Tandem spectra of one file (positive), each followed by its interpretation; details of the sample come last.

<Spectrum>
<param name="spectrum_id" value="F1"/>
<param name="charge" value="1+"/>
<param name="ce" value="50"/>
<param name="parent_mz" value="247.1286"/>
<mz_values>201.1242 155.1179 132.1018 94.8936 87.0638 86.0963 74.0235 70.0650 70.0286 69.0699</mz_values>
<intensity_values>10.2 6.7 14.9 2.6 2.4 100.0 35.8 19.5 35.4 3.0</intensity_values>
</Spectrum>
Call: C10H19N2O5+; most likely C10H18N2O5 as [M+H]+. No structure assigned. Estimated probability 0.96. Eluted at 511 s.
Assigned peaks: 155.1179: C8H15N2O+ (C2H4O4 lost); 132.1018: C6H14NO2+; 86.0963: C5H12N+; 74.0235: C2H4NO2+; 70.0650: C4H8N+; 70.0286: C3H4NO+
Candidates for C10H18N2O5 [M+H]+, with the chance of each: beta-Aspartylleucine, CC(C)CC(NC(=O)CC(N)C(=O)O)C(=O)O: 0.43; Asp-Ile, CCC(C)C(NC(=O)C(N)CC(=O)O)C(=O)O: 0.03; none of these: 0.54

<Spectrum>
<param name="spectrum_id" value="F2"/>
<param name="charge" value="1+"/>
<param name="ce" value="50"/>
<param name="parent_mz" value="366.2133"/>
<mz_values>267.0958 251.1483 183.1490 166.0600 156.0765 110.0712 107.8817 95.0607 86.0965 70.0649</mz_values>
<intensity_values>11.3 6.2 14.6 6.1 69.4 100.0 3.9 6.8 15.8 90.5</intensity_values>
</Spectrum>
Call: C17H28N5O4+; most likely C17H27N5O4 as [M+H]+. No structure assigned. Estimated probability 0.97. Eluted at 511 s.
Assigned peaks: 267.0958: C10H13N5O4+•; 183.1490: C10H19N2O+; 166.0600: C7H8N3O2+; 156.0765: C6H10N3O2+; 110.0712: C5H8N3+; 95.0607: C5H7N2+; 86.0965: C5H12N+; 70.0649: C4H8N+
Candidates for C17H27N5O4 [M+H]+, with the chance of each: CC(C)CC(N)C(=O)N1CCCC1C(=O)NC(Cc1cnc[nH]1)C(=O)O: 0.49; CCC(C)C(N)C(=O)N1CCCC1C(=O)NC(Cc1cnc[nH]1)C(=O)O: 0.06; none of these: 0.45

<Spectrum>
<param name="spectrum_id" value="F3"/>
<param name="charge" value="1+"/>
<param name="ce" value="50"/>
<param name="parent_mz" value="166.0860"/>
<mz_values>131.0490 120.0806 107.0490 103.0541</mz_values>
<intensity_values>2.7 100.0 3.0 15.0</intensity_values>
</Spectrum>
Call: [M+H]+ of Phenylalanine (C9H11NO2); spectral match. NC(Cc1ccccc1)C(=O)O. Compound class: Organic acids and derivatives / Carboxylic acids and derivatives. Eluted at 511 s.
Assigned peaks: 131.0490: C9H7O+ (H2O + NH3 lost); 120.0806: C8H10N+ (CH2O2 lost); 107.0490: C7H7O+ (C2H5NO lost); 103.0541: C8H7+ (CH5NO2 lost)

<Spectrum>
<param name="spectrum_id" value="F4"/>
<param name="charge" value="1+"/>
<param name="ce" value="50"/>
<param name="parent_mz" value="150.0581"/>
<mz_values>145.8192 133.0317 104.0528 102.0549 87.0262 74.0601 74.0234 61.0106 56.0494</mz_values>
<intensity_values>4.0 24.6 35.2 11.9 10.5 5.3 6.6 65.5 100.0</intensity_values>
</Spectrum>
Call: Putatively Methionine (C5H11NO2S, [M+H]+): CSCCC(N)C(=O)O. (Carboxylic acids and derivatives). Eluted at 511 s.
Assigned peaks: 133.0317: C5H9O2S+ (NH3 lost); 104.0528: C4H10NS+ (CH2O2 lost); 102.0549: C4H8NO2+ (CH4S lost); 87.0262: C4H7S+ (CH5NO2 lost); 74.0601: C3H8NO+ (C2H4OS lost); 74.0234: C2H4NO2+ (C3H8S lost); 61.0106: C2H5S+ (C3H7NO2 lost); 56.0494: C3H6N+ (C2H6O2S lost)

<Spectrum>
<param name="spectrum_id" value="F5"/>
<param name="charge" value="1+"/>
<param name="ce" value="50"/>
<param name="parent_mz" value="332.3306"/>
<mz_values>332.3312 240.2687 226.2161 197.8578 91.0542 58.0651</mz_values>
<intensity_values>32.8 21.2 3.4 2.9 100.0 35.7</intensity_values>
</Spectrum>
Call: Composition C23H42N+; not identified further. Class: Benzene and substituted derivatives. Estimated probability 1.00. Eluted at 512 s.
Assigned peaks: 332.3312: C23H42N+ (precursor); 240.2687: C16H34N+ (C7H8 lost); 91.0542: C7H7+; 58.0651: C3H8N+

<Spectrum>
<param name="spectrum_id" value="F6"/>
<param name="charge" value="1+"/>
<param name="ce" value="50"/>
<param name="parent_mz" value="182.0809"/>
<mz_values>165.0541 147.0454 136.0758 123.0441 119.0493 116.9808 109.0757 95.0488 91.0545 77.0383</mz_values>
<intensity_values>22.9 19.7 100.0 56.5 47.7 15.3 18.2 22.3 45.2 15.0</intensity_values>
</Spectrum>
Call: [M+H]+, C9H11NO3, O=C(O)C(N)Cc1ccc(O)cc1, Tyrosine [level 2]. Eluted at 512 s.
Assigned peaks: 165.0541: C9H9O3+ (NH3 lost); 136.0758: C8H10NO+ (CH2O2 lost); 123.0441: C7H7O2+ (C2H5NO lost); 119.0493: C8H7O+ (CH5NO2 lost); 95.0488: C6H7O+ (C3H5NO2 lost); 91.0545: C7H7+ (C2H5NO3 lost); 77.0383: C6H5+

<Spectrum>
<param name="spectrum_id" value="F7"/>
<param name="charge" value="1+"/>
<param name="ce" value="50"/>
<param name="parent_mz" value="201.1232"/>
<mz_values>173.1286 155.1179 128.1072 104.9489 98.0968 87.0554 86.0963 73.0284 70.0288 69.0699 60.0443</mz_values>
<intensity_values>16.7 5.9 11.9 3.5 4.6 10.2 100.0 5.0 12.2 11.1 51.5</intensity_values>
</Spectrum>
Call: Composition C9H17N2O3+; not identified further. May be an in-source fragment. Estimated probability 1.00. Eluted at 512 s.
Assigned peaks: 173.1286: C8H17N2O2+ (CO lost); 155.1179: C8H15N2O+ (CH2O2 lost); 128.1072: C7H14NO+ (C2H3NO2 lost); 98.0968: C6H12N+; 87.0554: C3H7N2O+; 86.0963: C5H12N+; 73.0284: C3H5O2+; 70.0288: C3H4NO+; 69.0699: C5H9+; 60.0443: C2H6NO+

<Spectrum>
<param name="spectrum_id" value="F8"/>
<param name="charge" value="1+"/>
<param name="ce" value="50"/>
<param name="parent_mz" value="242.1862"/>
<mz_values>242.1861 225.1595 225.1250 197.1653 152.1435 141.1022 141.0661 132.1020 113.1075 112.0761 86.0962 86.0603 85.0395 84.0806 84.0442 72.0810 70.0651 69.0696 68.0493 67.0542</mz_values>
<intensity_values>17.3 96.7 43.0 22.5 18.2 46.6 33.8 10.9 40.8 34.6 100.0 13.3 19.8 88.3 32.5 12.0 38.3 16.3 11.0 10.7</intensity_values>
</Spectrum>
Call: C12H24N3O2+; most likely C12H23N3O2 as [M+H]+. No structure assigned. Estimated probability 0.72. Eluted at 512 s.
Assigned peaks: 242.1861: C12H24N3O2+ (precursor); 225.1595: C12H21N2O2+ (NH3 lost); 197.1653: C11H21N2O+ (CH3NO lost); 152.1435: C10H18N+ (C2H6N2O2 lost); 141.1022: C7H13N2O+; 141.0661: C6H9N2O2+; 132.1020: C6H14NO2+; 113.1075: C6H13N2+; 112.0761: C6H10NO+; 86.0962: C5H12N+; 86.0603: C4H8NO+; 85.0395: C3H5N2O+; 84.0806: C5H10N+; 84.0442: C4H6NO+; 72.0810: C4H10N+; 70.0651: C4H8N+; 69.0696: C5H9+; 68.0493: C4H6N+; 67.0542: C5H7+
Candidates for C12H23N3O2 [M+H]+, with the chance of each: 3-(4-aminobutyl)-6-(2-methylpropyl)piperazine-2,5-dione, CC(C)CC1NC(=O)C(CCCCN)NC1=O: 0.34; 3-(4-aminobutyl)-6-[(2S)-butan-2-yl]piperazine-2,5-dione, CCC(C)C1NC(=O)C(CCCCN)NC1=O (in silico): 0.12; none of these: 0.54

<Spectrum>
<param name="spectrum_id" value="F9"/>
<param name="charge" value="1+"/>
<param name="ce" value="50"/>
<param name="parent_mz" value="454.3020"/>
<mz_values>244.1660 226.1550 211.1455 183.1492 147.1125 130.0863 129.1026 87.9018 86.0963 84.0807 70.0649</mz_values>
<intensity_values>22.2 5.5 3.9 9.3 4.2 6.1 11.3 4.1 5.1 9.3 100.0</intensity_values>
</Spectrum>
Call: Composition C22H40N5O5+; not identified further. Estimated probability 1.00. Eluted at 513 s.
Assigned peaks: 244.1660: C11H22N3O3+; 226.1550: C11H20N3O2+; 183.1492: C10H19N2O+; 147.1125: C6H15N2O2+; 130.0863: C6H12NO2+; 129.1026: C6H13N2O+; 86.0963: C5H12N+; 84.0807: C5H10N+; 70.0649: C4H8N+

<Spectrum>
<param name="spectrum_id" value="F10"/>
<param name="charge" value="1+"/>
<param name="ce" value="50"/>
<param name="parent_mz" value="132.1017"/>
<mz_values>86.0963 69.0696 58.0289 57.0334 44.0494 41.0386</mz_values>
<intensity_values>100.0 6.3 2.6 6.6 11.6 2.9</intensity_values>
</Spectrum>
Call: C6H13NO2, [M+H]+: Leucine or an isomer (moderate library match). CC(C)CC(N)C(=O)O Could also be Norleucine (CCCCC(N)C(=O)O). Eluted at 513 s.
Assigned peaks: 86.0963: C5H12N+ (CH2O2 lost); 69.0696: C5H9+ (CH5NO2 lost); 44.0494: C2H6N+ (C4H8O2 lost); 41.0386: C3H5+ (C3H9NO2 lost)

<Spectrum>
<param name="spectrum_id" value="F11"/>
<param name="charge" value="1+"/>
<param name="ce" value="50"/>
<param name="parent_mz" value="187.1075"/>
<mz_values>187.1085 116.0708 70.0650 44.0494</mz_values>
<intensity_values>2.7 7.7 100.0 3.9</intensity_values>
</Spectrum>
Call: C8H15N2O3+; most likely C8H14N2O3 as [M+H]+. No structure assigned. Class: Carboxylic acids and derivatives. Estimated probability 0.98. Eluted at 513 s.
Assigned peaks: 187.1085: C8H15N2O3+ (precursor); 116.0708: C5H10NO2+ (C3H5NO lost); 70.0650: C4H8N+
Candidates for C8H14N2O3 [M+H]+, with the chance of each: Alanyl-proline, CC(N)C(=O)N1CCCC1C(=O)O: 0.37; none of these: 0.63

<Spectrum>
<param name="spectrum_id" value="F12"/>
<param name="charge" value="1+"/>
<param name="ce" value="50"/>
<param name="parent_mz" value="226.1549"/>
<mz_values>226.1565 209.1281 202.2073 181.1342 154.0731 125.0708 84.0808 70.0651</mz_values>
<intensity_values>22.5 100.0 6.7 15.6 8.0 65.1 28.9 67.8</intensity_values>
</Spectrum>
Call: C11H20N3O2+; most likely C11H19N3O2 as [M+H]+. No structure assigned. Class: Carboxylic acids and derivatives. Estimated probability 0.83. Eluted at 513 s.
Assigned peaks: 226.1565: C11H20N3O2+ (precursor); 209.1281: C11H17N2O2+ (NH3 lost); 181.1342: C10H17N2O+ (CH3NO lost); 125.0708: C6H9N2O+; 84.0808: C5H10N+; 70.0651: C4H8N+
Candidates for C11H19N3O2 [M+H]+, with the chance of each: NCCCCC1NC(=O)C2CCCN2C1=O: 0.30; none of these: 0.70

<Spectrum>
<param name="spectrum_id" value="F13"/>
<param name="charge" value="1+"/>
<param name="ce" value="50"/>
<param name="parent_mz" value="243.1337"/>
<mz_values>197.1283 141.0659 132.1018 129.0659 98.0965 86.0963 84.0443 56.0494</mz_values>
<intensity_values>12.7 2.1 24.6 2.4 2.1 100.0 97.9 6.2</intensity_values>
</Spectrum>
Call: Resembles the [M+H]+ spectrum of Pyroglutamylvaline (CC(C)C(NC(=O)C1CCC(=O)N1)C(=O)O, m/z 229.1183); the precursor differs by +CH2. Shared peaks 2, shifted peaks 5. Likely C11H18N2O4, observed as [M+H]+. Likely change: one more CH2 (methylated form or homolog). The link is tentative. Eluted at 514 s.
Assigned peaks: 197.1283: C10H17N2O2+ (CH2O2 lost); 132.1018: C6H14NO2+; 129.0659: C5H9N2O2+; 86.0963: C5H12N+; 84.0443: C4H6NO+; 56.0494: C3H6N+

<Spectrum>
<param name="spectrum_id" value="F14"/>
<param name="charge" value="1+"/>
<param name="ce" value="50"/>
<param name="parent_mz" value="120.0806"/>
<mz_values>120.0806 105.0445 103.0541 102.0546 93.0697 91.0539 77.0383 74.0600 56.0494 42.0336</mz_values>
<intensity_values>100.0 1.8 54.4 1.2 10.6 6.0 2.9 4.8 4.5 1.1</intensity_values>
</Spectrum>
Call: Composition C8H10N+; not identified further. May be an in-source fragment. Estimated probability 1.00. Eluted at 514 s.
Assigned peaks: 120.0806: C8H10N+ (precursor); 103.0541: C8H7+ (NH3 lost); 93.0697: C7H9+ (HCN lost); 91.0539: C7H7+ (CH3N lost); 77.0383: C6H5+ (C2H5N lost); 56.0494: C3H6N+ (C5H4 lost)

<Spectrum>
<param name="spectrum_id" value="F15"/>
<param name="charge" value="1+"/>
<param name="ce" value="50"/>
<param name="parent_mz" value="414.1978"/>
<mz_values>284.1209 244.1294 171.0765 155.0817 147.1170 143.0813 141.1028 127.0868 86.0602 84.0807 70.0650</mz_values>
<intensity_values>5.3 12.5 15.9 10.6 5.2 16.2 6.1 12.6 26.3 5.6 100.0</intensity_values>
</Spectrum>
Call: C17H28N5O7+; most likely C17H27N5O7 as [M+H]+. No structure assigned. Class: Polypeptides. Estimated probability 0.98. Eluted at 514 s.
Assigned peaks: 244.1294: C10H18N3O4+; 171.0765: C7H11N2O3+; 155.0817: C7H11N2O2+; 147.1170: C11H15+; 143.0813: C6H11N2O2+; 141.1028: C7H13N2O+; 127.0868: C6H11N2O+; 86.0602: C4H8NO+; 84.0807: C5H10N+; 70.0650: C4H8N+

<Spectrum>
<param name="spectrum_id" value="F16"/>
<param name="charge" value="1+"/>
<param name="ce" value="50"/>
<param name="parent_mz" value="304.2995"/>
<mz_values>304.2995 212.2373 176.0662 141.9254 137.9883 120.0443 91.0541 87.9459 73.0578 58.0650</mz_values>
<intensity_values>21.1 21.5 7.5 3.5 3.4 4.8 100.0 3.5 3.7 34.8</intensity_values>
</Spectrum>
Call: [M]+ of C21H38N: Benzododecinium, CCCCCCCCCCCC[N+](C)(C)Cc1ccccc1, or an isomer much like it. Class: Benzene and substituted derivatives. Estimated probability 0.96. Eluted at 514 s.
Assigned peaks: 304.2995: C21H38N+ (precursor); 212.2373: C14H30N+ (C7H8 lost); 91.0541: C7H7+; 58.0650: C3H8N+
Candidates for C21H38N [M]+, with the chance of each: Benzododecinium, CCCCCCCCCCCC[N+](C)(C)Cc1ccccc1: 0.96; none of these: 0.04

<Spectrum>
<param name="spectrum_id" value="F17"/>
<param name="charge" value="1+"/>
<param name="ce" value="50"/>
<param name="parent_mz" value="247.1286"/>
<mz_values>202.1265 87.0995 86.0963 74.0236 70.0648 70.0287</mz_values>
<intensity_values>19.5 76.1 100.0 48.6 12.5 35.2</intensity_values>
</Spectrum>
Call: C10H19N2O5+; most likely C10H18N2O5 as [M+H]+. No structure assigned. Estimated probability 0.99. Eluted at 514 s.
Assigned peaks: 86.0963: C5H12N+; 74.0236: C2H4NO2+; 70.0648: C4H8N+; 70.0287: C3H4NO+

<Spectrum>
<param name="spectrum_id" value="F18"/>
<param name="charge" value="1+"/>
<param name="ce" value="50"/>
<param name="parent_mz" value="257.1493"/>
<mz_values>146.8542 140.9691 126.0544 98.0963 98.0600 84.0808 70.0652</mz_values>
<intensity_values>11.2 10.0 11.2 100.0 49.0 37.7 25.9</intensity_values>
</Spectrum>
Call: C12H21N2O4+; most likely C12H20N2O4 as [M+H]+. No structure assigned. Class: Carboxylic acids and derivatives. Estimated probability 0.75. Eluted at 514 s.
Assigned peaks: 126.0544: C6H8NO2+; 98.0963: C6H12N+; 98.0600: C5H8NO+; 84.0808: C5H10N+; 70.0652: C4H8N+
Candidates for C12H20N2O4 [M+H]+, with the chance of each: CCC(C)C(NC(=O)CN1CCCC1=O)C(=O)O: 0.10; CC(C)CC(NC(=O)C1CCCN1C=O)C(=O)O (in silico): 0.06; CCC(C)C(NC(=O)C1CCCN1C=O)C(=O)O (in silico): 0.05; CC(C)CC(NC(=O)CN1CCCC1=O)C(=O)O: 0.03; none of these: 0.76

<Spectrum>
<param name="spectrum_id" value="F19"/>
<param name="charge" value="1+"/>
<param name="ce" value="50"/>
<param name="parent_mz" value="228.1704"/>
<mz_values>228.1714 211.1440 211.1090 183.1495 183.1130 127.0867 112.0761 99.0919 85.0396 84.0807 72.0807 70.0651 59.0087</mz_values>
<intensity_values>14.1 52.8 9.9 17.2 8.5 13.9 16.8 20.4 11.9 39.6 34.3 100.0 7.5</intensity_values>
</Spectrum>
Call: Composition C11H22N3O2+; not identified further. Estimated probability 0.99. Eluted at 514 s.
Assigned peaks: 228.1714: C11H22N3O2+ (precursor); 211.1440: C11H19N2O2+ (NH3 lost); 183.1495: C10H19N2O+ (CH3NO lost); 183.1130: C9H15N2O2+ (C2H7N lost); 127.0867: C6H11N2O+; 112.0761: C6H10NO+; 99.0919: C5H11N2+; 85.0396: C3H5N2O+; 84.0807: C5H10N+; 72.0807: C4H10N+; 70.0651: C4H8N+
Candidates for C11H21N3O2 [M+H]+, with the chance of each: CC(C)CC1NC(=O)C(CCCN)NC1=O (in silico): 0.07; 3-(4-aminobutyl)-6-propan-2-ylpiperazine-2,5-dione, CC(C)C1NC(=O)C(CCCCN)NC1=O (in silico): 0.04; none of these: 0.89

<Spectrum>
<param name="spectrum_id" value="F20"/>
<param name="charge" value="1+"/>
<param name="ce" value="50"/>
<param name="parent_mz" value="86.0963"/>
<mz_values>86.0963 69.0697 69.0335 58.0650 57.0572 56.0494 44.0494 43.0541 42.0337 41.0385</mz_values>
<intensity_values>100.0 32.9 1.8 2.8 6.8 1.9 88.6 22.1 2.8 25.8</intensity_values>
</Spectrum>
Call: Composition C5H12N+; not identified further. May be an in-source fragment. Estimated probability 1.00. Eluted at 515 s.
Assigned peaks: 86.0963: C5H12N+ (precursor); 69.0697: C5H9+ (NH3 lost); 44.0494: C2H6N+ (C3H6 lost); 43.0541: C3H7+ (C2H5N lost); 41.0385: C3H5+ (C2H7N lost)

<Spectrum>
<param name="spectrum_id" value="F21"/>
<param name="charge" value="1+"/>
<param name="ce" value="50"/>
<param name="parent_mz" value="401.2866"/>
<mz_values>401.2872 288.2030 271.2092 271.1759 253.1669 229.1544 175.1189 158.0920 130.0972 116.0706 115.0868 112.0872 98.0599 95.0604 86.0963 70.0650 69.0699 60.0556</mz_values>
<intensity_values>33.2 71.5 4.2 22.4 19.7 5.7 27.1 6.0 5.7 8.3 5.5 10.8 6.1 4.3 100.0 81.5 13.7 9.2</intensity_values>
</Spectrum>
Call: [M+H]+ of C18H36N6O4: isoleucylleucylarginine, CCC(C)C(N)C(=O)NC(CC(C)C)C(=O)NC(CCCN=C(N)N)C(=O)O, or an isomer much like it. Class: Polypeptides. Estimated probability 0.94. Eluted at 515 s.
Assigned peaks: 401.2872: C18H37N6O4+ (precursor); 288.2030: C12H26N5O3+; 271.1759: C12H23N4O3+; 253.1669: C14H23NO3+•; 229.1544: C11H21N2O3+; 175.1189: C6H15N4O2+; 158.0920: C6H12N3O2+; 130.0972: C5H12N3O+; 116.0706: C5H10NO2+; 115.0868: C5H11N2O+; 112.0872: C5H10N3+; 98.0599: C5H8NO+; 95.0604: C5H7N2+; 86.0963: C5H12N+; 70.0650: C4H8N+; 69.0699: C5H9+

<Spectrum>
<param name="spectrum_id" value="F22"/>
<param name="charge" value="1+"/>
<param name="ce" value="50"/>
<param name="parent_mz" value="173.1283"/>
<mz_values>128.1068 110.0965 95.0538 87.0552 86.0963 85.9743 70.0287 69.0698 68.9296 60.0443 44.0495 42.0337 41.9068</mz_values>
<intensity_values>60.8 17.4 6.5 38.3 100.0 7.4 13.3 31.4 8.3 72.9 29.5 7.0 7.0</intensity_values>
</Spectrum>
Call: Composition C8H17N2O2+; not identified further. Estimated probability 0.95. Eluted at 515 s.
Assigned peaks: 128.1068: C7H14NO+ (CH3NO lost); 110.0965: C7H12N+ (CH5NO2 lost); 87.0552: C3H7N2O+ (C5H10O lost); 86.0963: C5H12N+ (C3H5NO2 lost); 70.0287: C3H4NO+; 69.0698: C5H9+; 60.0443: C2H6NO+; 44.0495: C2H6N+; 42.0337: C2H4N+

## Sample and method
Species: Escherichia coli
Mass spectrometer: Thermo Orbitrap Exploris 240
Time: 2 h
Material: culture supernatant
Strain: clinical isolate
Dose: 4x MIC
Sample: sample source: E coli bacteria medium supernatant; timepoint: 2h
Title: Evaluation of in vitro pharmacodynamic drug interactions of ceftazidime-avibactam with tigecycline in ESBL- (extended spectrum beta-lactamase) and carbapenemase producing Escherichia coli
